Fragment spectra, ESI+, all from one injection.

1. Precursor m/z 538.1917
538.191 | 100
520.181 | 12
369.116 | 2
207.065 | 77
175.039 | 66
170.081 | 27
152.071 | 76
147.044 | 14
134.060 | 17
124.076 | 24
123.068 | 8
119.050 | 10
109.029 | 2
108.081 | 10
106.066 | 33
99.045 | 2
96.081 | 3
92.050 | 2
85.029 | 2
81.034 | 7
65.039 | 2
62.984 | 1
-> Ion formula C25H32NO12+; adduct and structure open. (p = 1.00). CE 27.5.
Annotated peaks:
m/z 538.191 C25H32NO12+ (precursor)
m/z 520.181 C25H30NO11+ loss of H2O
m/z 207.065 C11H11O4+
m/z 175.039 C10H7O3+
m/z 170.081 C8H12NO3+
m/z 152.071 C8H10NO2+
m/z 147.044 C9H7O2+
m/z 134.060 C8H8NO+
m/z 124.076 C7H10NO+
m/z 123.068 C7H9NO+•
m/z 119.050 C8H7O+
m/z 108.081 C7H10N+
m/z 106.066 C7H8N+
m/z 81.034 C5H5O+

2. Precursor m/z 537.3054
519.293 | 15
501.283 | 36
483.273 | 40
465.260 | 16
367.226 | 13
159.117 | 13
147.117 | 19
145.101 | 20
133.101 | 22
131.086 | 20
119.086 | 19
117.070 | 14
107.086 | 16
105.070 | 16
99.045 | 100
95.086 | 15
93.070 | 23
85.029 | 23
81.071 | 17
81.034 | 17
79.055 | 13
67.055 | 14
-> Ion formula C29H45O9+; adduct and structure open. (p = 0.99). CE 27.5.
Annotated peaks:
m/z 501.283 C29H41O7+ loss of 2 H2O
m/z 483.273 C29H39O6+ loss of 3 H2O
m/z 159.117 C12H15+
m/z 147.117 C11H15+
m/z 145.101 C11H13+
m/z 133.101 C10H13+
m/z 131.086 C10H11+
m/z 119.086 C9H11+
m/z 117.070 C9H9+
m/z 107.086 C8H11+
m/z 105.070 C8H9+
m/z 99.045 C5H7O2+
m/z 95.086 C7H11+
m/z 93.070 C7H9+
m/z 85.029 C4H5O2+
m/z 81.071 C6H9+
m/z 81.034 C5H5O+
m/z 79.055 C6H7+
m/z 67.055 C5H7+

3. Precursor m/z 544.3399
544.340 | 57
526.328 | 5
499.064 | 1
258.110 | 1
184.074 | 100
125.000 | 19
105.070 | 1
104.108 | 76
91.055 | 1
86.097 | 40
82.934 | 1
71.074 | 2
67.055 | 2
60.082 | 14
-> Fragments are those of a lysophosphatidylcholine. Mass fits LPC 20:4, C28H50NO7P, as [M+H]+. CE 27.5.
Annotated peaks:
m/z 544.340 C28H51NO7P+ (precursor)
m/z 526.328 C28H49NO6P+ loss of H2O
m/z 184.074 C5H15NO4P+
m/z 125.000 C2H6O4P+
m/z 104.108 C5H14NO+
m/z 86.097 C5H12N+
m/z 60.082 C3H10N+

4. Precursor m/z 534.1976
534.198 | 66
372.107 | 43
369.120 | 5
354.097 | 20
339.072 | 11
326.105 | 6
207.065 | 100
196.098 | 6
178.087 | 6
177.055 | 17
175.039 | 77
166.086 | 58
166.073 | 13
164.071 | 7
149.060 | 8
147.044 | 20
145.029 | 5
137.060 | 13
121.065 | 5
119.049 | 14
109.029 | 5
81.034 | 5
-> Ion formula C26H32NO11+; adduct and structure open. (p = 0.96). CE 27.5.
Annotated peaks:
m/z 534.198 C26H32NO11+ (precursor)
m/z 372.107 C19H18NO7+
m/z 354.097 C19H16NO6+
m/z 339.072 C15H15O9+
m/z 207.065 C11H11O4+
m/z 196.098 C10H14NO3+
m/z 178.087 C10H12NO2+
m/z 177.055 C10H9O3+
m/z 175.039 C10H7O3+
m/z 166.086 C9H12NO2+
m/z 164.071 C9H10NO2+
m/z 149.060 C9H9O2+
m/z 147.044 C9H7O2+
m/z 145.029 C9H5O2+
m/z 137.060 C8H9O2+
m/z 121.065 C8H9O+
m/z 119.049 C8H7O+
m/z 109.029 C6H5O2+
m/z 81.034 C5H5O+

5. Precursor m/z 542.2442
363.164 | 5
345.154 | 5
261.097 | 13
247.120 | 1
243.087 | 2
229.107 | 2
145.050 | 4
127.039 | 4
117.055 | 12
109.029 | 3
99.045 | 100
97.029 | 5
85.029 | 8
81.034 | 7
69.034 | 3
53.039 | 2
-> Ion C22H40NO14+, likely [M+NH4]+ of C22H36O14; structure open. Class: Saccharolipids. (p = 0.99). CE 27.5.
Annotated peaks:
m/z 363.164 C16H27O9+
m/z 345.154 C16H25O8+
m/z 261.097 C11H17O7+
m/z 127.039 C6H7O3+
m/z 117.055 C5H9O3+
m/z 99.045 C5H7O2+
m/z 97.029 C5H5O2+
m/z 85.029 C4H5O2+
m/z 81.034 C5H5O+

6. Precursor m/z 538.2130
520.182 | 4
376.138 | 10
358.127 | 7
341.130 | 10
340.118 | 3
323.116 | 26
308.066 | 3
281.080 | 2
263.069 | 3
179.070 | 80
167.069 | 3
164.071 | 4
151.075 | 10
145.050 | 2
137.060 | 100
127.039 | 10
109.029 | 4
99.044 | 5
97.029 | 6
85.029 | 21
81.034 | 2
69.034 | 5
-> Ion C22H36NO14+, likely [M+NH4]+ of C22H32O14; structure open. (p = 0.97). CE 27.5.
Annotated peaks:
m/z 376.138 C19H22NO7+
m/z 358.127 C19H20NO6+
m/z 179.070 C10H11O3+
m/z 164.071 C9H10NO2+
m/z 151.075 C9H11O2+
m/z 137.060 C8H9O2+
m/z 127.039 C6H7O3+
m/z 99.044 C5H7O2+
m/z 97.029 C5H5O2+
m/z 85.029 C4H5O2+
m/z 69.034 C4H5O+

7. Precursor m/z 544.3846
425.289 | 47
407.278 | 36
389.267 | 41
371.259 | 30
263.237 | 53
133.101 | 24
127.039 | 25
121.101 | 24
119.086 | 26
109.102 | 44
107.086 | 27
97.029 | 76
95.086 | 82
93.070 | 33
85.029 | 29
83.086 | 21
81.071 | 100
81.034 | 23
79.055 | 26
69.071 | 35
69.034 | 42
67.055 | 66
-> Ion C29H54NO8+, likely [M+NH4]+ of C29H50O8; structure open. (p = 0.95). CE 27.5.
Annotated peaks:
m/z 425.289 C24H41O6+
m/z 263.237 C18H31O+
m/z 133.101 C10H13+
m/z 127.039 C6H7O3+
m/z 121.101 C9H13+
m/z 119.086 C9H11+
m/z 109.102 C8H13+
m/z 107.086 C8H11+
m/z 97.029 C5H5O2+
m/z 95.086 C7H11+
m/z 93.070 C7H9+
m/z 85.029 C4H5O2+
m/z 83.086 C6H11+
m/z 81.071 C6H9+
m/z 81.034 C5H5O+
m/z 79.055 C6H7+
m/z 69.071 C5H9+
m/z 69.034 C4H5O+
m/z 67.055 C5H7+

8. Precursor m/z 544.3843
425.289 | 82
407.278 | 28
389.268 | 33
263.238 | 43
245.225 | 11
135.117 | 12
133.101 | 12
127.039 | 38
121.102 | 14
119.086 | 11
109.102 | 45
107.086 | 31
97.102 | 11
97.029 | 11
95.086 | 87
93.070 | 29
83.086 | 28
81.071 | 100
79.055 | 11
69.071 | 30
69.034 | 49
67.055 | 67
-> Ion C29H54NO8+, likely [M+NH4]+ of C29H50O8; structure open. (p = 0.94). CE 27.5.
Annotated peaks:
m/z 425.289 C24H41O6+
m/z 263.238 C18H31O+
m/z 135.117 C10H15+
m/z 133.101 C10H13+
m/z 127.039 C6H7O3+
m/z 121.102 C9H13+
m/z 119.086 C9H11+
m/z 109.102 C8H13+
m/z 107.086 C8H11+
m/z 97.102 C7H13+
m/z 97.029 C5H5O2+
m/z 95.086 C7H11+
m/z 93.070 C7H9+
m/z 83.086 C6H11+
m/z 81.071 C6H9+
m/z 79.055 C6H7+
m/z 69.071 C5H9+
m/z 69.034 C4H5O+
m/z 67.055 C5H7+

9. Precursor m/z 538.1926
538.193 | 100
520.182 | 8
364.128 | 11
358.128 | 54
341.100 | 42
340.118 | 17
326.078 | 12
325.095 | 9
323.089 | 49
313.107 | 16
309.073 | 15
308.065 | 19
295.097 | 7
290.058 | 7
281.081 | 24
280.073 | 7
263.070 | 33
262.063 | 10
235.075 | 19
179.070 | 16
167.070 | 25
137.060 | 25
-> Ion C25H32NO12+, likely [M+H]+ of C25H31NO12; structure open. (p = 0.98). CE 27.5.
Annotated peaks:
m/z 538.193 C25H32NO12+ (precursor)
m/z 520.182 C25H30NO11+ loss of H2O
m/z 358.128 C19H20NO6+
m/z 340.118 C19H18NO5+
m/z 326.078 C18H14O6+•
m/z 313.107 C18H17O5+
m/z 295.097 C18H15O4+
m/z 290.058 C18H10O4+•
m/z 281.081 C17H13O4+
m/z 280.073 C17H12O4+•
m/z 263.070 C17H11O3+
m/z 262.063 C17H10O3+•
m/z 235.075 C16H11O2+
m/z 179.070 C10H11O3+
m/z 167.070 C9H11O3+
m/z 137.060 C8H9O2+

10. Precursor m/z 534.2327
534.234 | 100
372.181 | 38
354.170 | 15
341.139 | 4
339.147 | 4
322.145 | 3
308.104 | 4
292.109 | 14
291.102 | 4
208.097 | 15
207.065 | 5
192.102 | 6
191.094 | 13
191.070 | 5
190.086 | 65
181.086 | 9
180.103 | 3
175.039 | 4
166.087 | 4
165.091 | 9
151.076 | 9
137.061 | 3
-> Ion C27H36NO10+, likely [M+H]+ of C27H35NO10; structure open. (p = 0.99). CE 27.5.
Annotated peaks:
m/z 534.234 C27H36NO10+ (precursor)
m/z 372.181 C21H26NO5+
m/z 354.170 C21H24NO4+
m/z 341.139 C20H21O5+
m/z 322.145 C20H20NO3+
m/z 292.109 C19H16O3+•
m/z 291.102 C19H15O3+
m/z 208.097 C11H14NO3+
m/z 207.065 C11H11O4+
m/z 192.102 C11H14NO2+
m/z 191.094 C11H13NO2+•
m/z 191.070 C11H11O3+
m/z 190.086 C11H12NO2+
m/z 181.086 C10H13O3+
m/z 180.103 C10H14NO2+
m/z 175.039 C10H7O3+
m/z 166.087 C9H12NO2+
m/z 165.091 C10H13O2+
m/z 151.076 C9H11O2+
m/z 137.061 C8H9O2+

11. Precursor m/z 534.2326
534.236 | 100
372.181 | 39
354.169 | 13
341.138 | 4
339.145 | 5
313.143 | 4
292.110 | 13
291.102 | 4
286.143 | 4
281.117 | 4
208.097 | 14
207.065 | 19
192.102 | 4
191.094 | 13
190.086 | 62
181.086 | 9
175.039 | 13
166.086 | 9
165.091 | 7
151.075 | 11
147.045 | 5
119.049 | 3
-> Ion C27H36NO10+, likely [M+H]+ of C27H35NO10; structure open. (p = 0.98). CE 27.5.
Annotated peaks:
m/z 534.236 C27H36NO10+ (precursor)
m/z 372.181 C21H26NO5+
m/z 354.169 C21H24NO4+
m/z 341.138 C20H21O5+
m/z 339.145 C17H23O7+
m/z 313.143 C19H21O4+
m/z 292.110 C19H16O3+•
m/z 291.102 C19H15O3+
m/z 286.143 C17H20NO3+
m/z 281.117 C18H17O3+
m/z 208.097 C11H14NO3+
m/z 207.065 C11H11O4+
m/z 192.102 C11H14NO2+
m/z 191.094 C11H13NO2+•
m/z 190.086 C11H12NO2+
m/z 181.086 C10H13O3+
m/z 175.039 C10H7O3+
m/z 166.086 C9H12NO2+
m/z 165.091 C10H13O2+
m/z 151.075 C9H11O2+
m/z 147.045 C9H7O2+
m/z 119.049 C8H7O+

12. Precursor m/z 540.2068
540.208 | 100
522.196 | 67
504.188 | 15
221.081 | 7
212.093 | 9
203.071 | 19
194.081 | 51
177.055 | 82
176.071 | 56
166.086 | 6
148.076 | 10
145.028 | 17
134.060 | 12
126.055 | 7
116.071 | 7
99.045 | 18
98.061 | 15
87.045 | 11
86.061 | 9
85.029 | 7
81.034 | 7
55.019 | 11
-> Ion formula C25H34NO12+; adduct and structure open. (p = 0.94). CE 27.5.
Annotated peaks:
m/z 540.208 C25H34NO12+ (precursor)
m/z 522.196 C25H32NO11+ loss of H2O
m/z 504.188 C25H30NO10+ loss of 2 H2O
m/z 221.081 C12H13O4+
m/z 212.093 C10H14NO4+
m/z 203.071 C12H11O3+
m/z 194.081 C10H12NO3+
m/z 177.055 C10H9O3+
m/z 176.071 C10H10NO2+
m/z 166.086 C9H12NO2+
m/z 148.076 C9H10NO+
m/z 145.028 C9H5O2+
m/z 134.060 C8H8NO+
m/z 126.055 C6H8NO2+
m/z 116.071 C5H10NO2+
m/z 99.045 C5H7O2+
m/z 98.061 C5H8NO+
m/z 87.045 C4H7O2+
m/z 86.061 C4H8NO+
m/z 85.029 C4H5O2+
m/z 81.034 C5H5O+
m/z 55.019 C3H3O+

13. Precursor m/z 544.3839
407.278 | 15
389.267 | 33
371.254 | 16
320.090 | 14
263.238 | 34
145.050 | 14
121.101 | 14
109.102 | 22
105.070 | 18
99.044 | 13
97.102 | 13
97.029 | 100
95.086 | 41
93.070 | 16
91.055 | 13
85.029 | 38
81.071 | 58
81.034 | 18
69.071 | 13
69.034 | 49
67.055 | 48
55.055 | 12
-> Ion C29H54NO8+, likely [M+NH4]+ of C29H50O8; structure open. (p = 0.92). CE 27.5.
Annotated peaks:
m/z 263.238 C18H31O+
m/z 145.050 C6H9O4+
m/z 121.101 C9H13+
m/z 109.102 C8H13+
m/z 105.070 C8H9+
m/z 99.044 C5H7O2+
m/z 97.102 C7H13+
m/z 97.029 C5H5O2+
m/z 95.086 C7H11+
m/z 93.070 C7H9+
m/z 91.055 C7H7+
m/z 85.029 C4H5O2+
m/z 81.071 C6H9+
m/z 81.034 C5H5O+
m/z 69.071 C5H9+
m/z 69.034 C4H5O+
m/z 67.055 C5H7+
m/z 55.055 C4H7+

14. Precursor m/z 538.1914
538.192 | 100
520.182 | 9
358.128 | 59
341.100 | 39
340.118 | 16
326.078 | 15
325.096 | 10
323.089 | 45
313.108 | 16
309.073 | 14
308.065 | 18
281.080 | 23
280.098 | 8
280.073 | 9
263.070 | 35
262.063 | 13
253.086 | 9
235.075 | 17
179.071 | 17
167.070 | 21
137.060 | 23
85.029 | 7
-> Ion C25H32NO12+, likely [M+H]+ of C25H31NO12; structure open. (p = 0.98). CE 27.5.
Annotated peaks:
m/z 538.192 C25H32NO12+ (precursor)
m/z 520.182 C25H30NO11+ loss of H2O
m/z 358.128 C19H20NO6+
m/z 340.118 C19H18NO5+
m/z 326.078 C18H14O6+•
m/z 313.108 C18H17O5+
m/z 281.080 C17H13O4+
m/z 280.073 C17H12O4+•
m/z 263.070 C17H11O3+
m/z 262.063 C17H10O3+•
m/z 253.086 C16H13O3+
m/z 235.075 C16H11O2+
m/z 179.071 C10H11O3+
m/z 167.070 C9H11O3+
m/z 137.060 C8H9O2+
m/z 85.029 C4H5O2+

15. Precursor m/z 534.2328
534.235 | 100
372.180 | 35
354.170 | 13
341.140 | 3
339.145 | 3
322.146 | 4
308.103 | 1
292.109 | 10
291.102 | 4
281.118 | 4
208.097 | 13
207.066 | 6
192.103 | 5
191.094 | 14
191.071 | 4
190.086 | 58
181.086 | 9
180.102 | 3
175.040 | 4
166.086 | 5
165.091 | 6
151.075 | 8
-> Ion C27H36NO10+, likely [M+H]+ of C27H35NO10; structure open. (p = 0.99). CE 27.5.
Annotated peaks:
m/z 534.235 C27H36NO10+ (precursor)
m/z 372.180 C21H26NO5+
m/z 354.170 C21H24NO4+
m/z 341.140 C20H21O5+
m/z 339.145 C17H23O7+
m/z 292.109 C19H16O3+•
m/z 291.102 C19H15O3+
m/z 281.118 C18H17O3+
m/z 208.097 C11H14NO3+
m/z 207.066 C11H11O4+
m/z 192.103 C11H14NO2+
m/z 191.094 C11H13NO2+•
m/z 191.071 C11H11O3+
m/z 190.086 C11H12NO2+
m/z 181.086 C10H13O3+
m/z 180.102 C10H14NO2+
m/z 175.040 C10H7O3+
m/z 166.086 C9H12NO2+
m/z 165.091 C10H13O2+
m/z 151.075 C9H11O2+

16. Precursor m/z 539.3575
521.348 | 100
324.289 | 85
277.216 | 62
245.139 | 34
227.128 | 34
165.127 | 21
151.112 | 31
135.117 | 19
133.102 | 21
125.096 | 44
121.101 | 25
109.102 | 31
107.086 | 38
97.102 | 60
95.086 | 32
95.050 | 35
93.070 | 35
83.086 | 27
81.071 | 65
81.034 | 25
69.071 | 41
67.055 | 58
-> Ion formula C30H51O8+; adduct and structure open. (p = 0.95). CE 27.5.
Annotated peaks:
m/z 521.348 C30H49O7+ loss of H2O
m/z 277.216 C18H29O2+
m/z 245.139 C12H21O5+
m/z 227.128 C12H19O4+
m/z 165.127 C11H17O+
m/z 151.112 C10H15O+
m/z 135.117 C10H15+
m/z 133.102 C10H13+
m/z 125.096 C8H13O+
m/z 121.101 C9H13+
m/z 109.102 C8H13+
m/z 107.086 C8H11+
m/z 97.102 C7H13+
m/z 95.086 C7H11+
m/z 95.050 C6H7O+
m/z 93.070 C7H9+
m/z 83.086 C6H11+
m/z 81.071 C6H9+
m/z 81.034 C5H5O+
m/z 69.071 C5H9+
m/z 67.055 C5H7+

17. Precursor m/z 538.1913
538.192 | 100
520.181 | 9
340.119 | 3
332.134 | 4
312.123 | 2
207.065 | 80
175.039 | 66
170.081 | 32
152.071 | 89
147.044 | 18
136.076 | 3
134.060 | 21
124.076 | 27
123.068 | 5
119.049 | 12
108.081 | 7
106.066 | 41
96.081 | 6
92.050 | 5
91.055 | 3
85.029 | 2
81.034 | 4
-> Ion formula C25H32NO12+; adduct and structure open. (p = 0.99). CE 27.5.
Annotated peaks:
m/z 538.192 C25H32NO12+ (precursor)
m/z 520.181 C25H30NO11+ loss of H2O
m/z 332.134 C14H22NO8+
m/z 207.065 C11H11O4+
m/z 175.039 C10H7O3+
m/z 170.081 C8H12NO3+
m/z 152.071 C8H10NO2+
m/z 147.044 C9H7O2+
m/z 134.060 C8H8NO+
m/z 124.076 C7H10NO+
m/z 119.049 C8H7O+
m/z 108.081 C7H10N+
m/z 106.066 C7H8N+
m/z 96.081 C6H10N+
m/z 92.050 C6H6N+

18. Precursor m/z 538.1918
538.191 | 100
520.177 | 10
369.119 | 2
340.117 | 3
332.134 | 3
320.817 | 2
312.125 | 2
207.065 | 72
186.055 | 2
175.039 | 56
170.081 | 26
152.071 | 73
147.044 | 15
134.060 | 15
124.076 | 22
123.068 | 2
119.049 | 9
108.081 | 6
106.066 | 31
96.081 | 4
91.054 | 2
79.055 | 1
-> Ion C25H32NO12+, likely [M+H]+ of C25H31NO12; structure open. (p = 0.98). CE 27.5.
Annotated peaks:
m/z 538.191 C25H32NO12+ (precursor)
m/z 207.065 C11H11O4+
m/z 175.039 C10H7O3+
m/z 170.081 C8H12NO3+
m/z 152.071 C8H10NO2+
m/z 147.044 C9H7O2+
m/z 134.060 C8H8NO+
m/z 124.076 C7H10NO+
m/z 119.049 C8H7O+
m/z 108.081 C7H10N+
m/z 106.066 C7H8N+
m/z 96.081 C6H10N+
Possible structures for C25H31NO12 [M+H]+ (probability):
COc1cc(C=CC(=O)OCC2OC(OCc3cnc(C)c(O)c3CO)C(O)C(O)C2O)cc(OC)c1O (in silico): 0.15
other: 0.85

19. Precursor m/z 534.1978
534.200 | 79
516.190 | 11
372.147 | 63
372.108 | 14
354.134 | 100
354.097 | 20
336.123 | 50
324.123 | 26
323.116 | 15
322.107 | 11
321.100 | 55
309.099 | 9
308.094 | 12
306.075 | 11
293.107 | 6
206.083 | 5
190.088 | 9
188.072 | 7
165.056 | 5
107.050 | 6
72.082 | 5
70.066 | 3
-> Ion C26H32NO11+, likely [M+H]+ of C26H31NO11; structure open. (p = 0.95). CE 27.5.
Annotated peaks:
m/z 534.200 C26H32NO11+ (precursor)
m/z 372.108 C19H18NO7+
m/z 354.134 C20H20NO5+
m/z 354.097 C19H16NO6+
m/z 336.123 C20H18NO4+
m/z 324.123 C19H18NO4+
m/z 323.116 C19H17NO4+•
m/z 322.107 C19H16NO4+
m/z 321.100 C19H15NO4+•
m/z 165.056 C9H9O3+
m/z 107.050 C7H7O+

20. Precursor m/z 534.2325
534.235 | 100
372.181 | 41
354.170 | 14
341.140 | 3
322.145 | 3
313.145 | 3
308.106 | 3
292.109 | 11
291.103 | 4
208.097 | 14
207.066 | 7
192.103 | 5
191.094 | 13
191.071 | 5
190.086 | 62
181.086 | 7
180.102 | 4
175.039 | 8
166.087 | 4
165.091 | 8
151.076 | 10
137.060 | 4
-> Ion C27H36NO10+, likely [M+H]+ of C27H35NO10; structure open. (p = 0.99). CE 27.5.
Annotated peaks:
m/z 534.235 C27H36NO10+ (precursor)
m/z 372.181 C21H26NO5+
m/z 354.170 C21H24NO4+
m/z 341.140 C20H21O5+
m/z 322.145 C20H20NO3+
m/z 292.109 C19H16O3+•
m/z 291.103 C19H15O3+
m/z 208.097 C11H14NO3+
m/z 207.066 C11H11O4+
m/z 192.103 C11H14NO2+
m/z 191.094 C11H13NO2+•
m/z 191.071 C11H11O3+
m/z 190.086 C11H12NO2+
m/z 181.086 C10H13O3+
m/z 180.102 C10H14NO2+
m/z 175.039 C10H7O3+
m/z 166.087 C9H12NO2+
m/z 165.091 C10H13O2+
m/z 151.076 C9H11O2+
m/z 137.060 C8H9O2+

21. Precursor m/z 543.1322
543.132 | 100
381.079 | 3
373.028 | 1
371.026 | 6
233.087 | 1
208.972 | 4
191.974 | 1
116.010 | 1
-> Not annotated. CE 27.5.

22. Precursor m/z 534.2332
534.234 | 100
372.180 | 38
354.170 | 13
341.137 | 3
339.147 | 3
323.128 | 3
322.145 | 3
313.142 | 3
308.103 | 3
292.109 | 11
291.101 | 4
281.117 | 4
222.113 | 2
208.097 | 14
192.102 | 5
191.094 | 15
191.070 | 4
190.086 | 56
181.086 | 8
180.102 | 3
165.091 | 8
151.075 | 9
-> Ion C27H36NO10+, likely [M+H]+ of C27H35NO10; structure open. (p = 0.98). CE 27.5.
Annotated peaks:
m/z 534.234 C27H36NO10+ (precursor)
m/z 372.180 C21H26NO5+
m/z 354.170 C21H24NO4+
m/z 341.137 C20H21O5+
m/z 323.128 C20H19O4+
m/z 322.145 C20H20NO3+
m/z 292.109 C19H16O3+•
m/z 291.101 C19H15O3+
m/z 281.117 C18H17O3+
m/z 222.113 C12H16NO3+
m/z 208.097 C11H14NO3+
m/z 192.102 C11H14NO2+
m/z 191.094 C11H13NO2+•
m/z 191.070 C11H11O3+
m/z 190.086 C11H12NO2+
m/z 181.086 C10H13O3+
m/z 180.102 C10H14NO2+
m/z 165.091 C10H13O2+
m/z 151.075 C9H11O2+

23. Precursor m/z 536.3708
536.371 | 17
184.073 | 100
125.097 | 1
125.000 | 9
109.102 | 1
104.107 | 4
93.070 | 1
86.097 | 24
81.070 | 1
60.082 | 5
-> Lipid: LPC 19:1 (C27H54NO7P, [M+H]+). CE 27.5.
Annotated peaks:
m/z 536.371 C27H55NO7P+ (precursor)
m/z 184.073 C5H15NO4P+
m/z 125.000 C2H6O4P+
m/z 104.107 C5H14NO+
m/z 86.097 C5H12N+
m/z 60.082 C3H10N+

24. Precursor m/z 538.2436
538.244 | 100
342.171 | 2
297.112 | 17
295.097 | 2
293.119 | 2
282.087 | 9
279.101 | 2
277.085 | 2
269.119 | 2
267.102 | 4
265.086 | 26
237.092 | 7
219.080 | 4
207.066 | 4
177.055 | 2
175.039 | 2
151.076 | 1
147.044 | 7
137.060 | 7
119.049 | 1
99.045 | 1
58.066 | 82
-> No annotation. CE 27.5.

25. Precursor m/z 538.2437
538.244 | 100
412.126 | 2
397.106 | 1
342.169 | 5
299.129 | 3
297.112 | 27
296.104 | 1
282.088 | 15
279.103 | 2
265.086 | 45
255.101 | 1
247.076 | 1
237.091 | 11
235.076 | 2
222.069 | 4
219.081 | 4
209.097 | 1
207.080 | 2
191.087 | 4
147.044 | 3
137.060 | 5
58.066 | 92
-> Not annotated. CE 27.5.

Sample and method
Species named by the depositors: Coptis chinensis
Instrument: Q Exactive
Project: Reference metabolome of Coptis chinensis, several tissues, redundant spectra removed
